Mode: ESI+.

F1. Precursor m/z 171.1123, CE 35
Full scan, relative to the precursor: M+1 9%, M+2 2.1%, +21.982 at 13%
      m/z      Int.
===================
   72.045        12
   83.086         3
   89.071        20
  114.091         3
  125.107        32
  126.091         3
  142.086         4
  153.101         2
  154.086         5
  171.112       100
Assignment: Ion formula C8H15N2O2+; adduct and structure open. It comes off at 22.5 min.
Possible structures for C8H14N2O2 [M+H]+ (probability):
- 0.10 1,5-diazecane-2,6-dione, O=C1CCCCNC(=O)CCN1
- 0.90 something else
Peaks:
- 171.112: C8H15N2O2+ precursor
- 154.086: C8H12NO2+ loss of NH3
- 153.101: C8H13N2O+ loss of H2O
- 142.086: C7H12NO2+ loss of CH3N
- 126.091: C7H12NO+ loss of CH3NO
- 125.107: C7H13N2+ loss of CH2O2
- 114.091: C6H12NO+ loss of C2H3NO
- 89.071: C3H9N2O+ loss of C5H6O
- 83.086: C6H11+ loss of C2H4N2O2
- 72.045: C3H6NO+ loss of C5H9NO

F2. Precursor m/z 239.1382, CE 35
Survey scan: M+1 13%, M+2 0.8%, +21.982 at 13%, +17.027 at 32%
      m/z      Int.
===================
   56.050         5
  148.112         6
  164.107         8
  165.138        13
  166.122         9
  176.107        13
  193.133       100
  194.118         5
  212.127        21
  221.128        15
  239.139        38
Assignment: Ion formula C12H19N2O3+; adduct and structure open. Class: Carboxylic acids and derivatives. It comes off at 22.5 min.
Possible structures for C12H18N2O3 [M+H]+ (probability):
- 0.04 O=C(O)C1C2CNCC(C2)C2CCCC(=O)N21
- 0.04 2-amino-6-(2-formyl-5-methylpyrrol-1-yl)hexanoic acid, Cc1ccc(C=O)n1CCCCC(N)C(=O)O (in silico)
- 0.03 O=C(O)C1CC2(CN1)CC1(CCCC1)NC2=O
- 0.89 something else
Peaks:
- 239.139: C12H19N2O3+ precursor
- 221.128: C12H17N2O2+ loss of H2O
- 212.127: C11H18NO3+ loss of HCN
- 194.118: C11H16NO2+ loss of CH3NO
- 193.133: C11H17N2O+ loss of CH2O2
- 176.107: C11H14NO+ loss of CH5NO2
- 166.122: C10H16NO+ loss of C2H3NO2
- 165.138: C10H17N2+ loss of C2H2O3
- 164.107: C10H14NO+ loss of C2H5NO2
- 148.112: C10H14N+ loss of C2H5NO3
- 56.050: C3H6N+

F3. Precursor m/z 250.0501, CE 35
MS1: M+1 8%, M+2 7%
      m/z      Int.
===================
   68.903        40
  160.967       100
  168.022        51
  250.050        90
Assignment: Ion formula C7H17KNO4S+; adduct and structure open. This ion alone may not settle the call. It comes off at 22.5 min.
Peaks:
- 250.050: C7H17KNO4S+ precursor
- 160.967: C3H6KO3S+ loss of C4H11NO

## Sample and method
Organism or sample type: Mus musculus
Instrument: Thermo Q Exactive Orbitrap
Genotype: wild type dam
Material: maternal serum
Health: normal pregnancy (euglycemic)
Time: embryonic day 15
Treatment: 13C-glucose infusion of dam for 3 hours
Sample: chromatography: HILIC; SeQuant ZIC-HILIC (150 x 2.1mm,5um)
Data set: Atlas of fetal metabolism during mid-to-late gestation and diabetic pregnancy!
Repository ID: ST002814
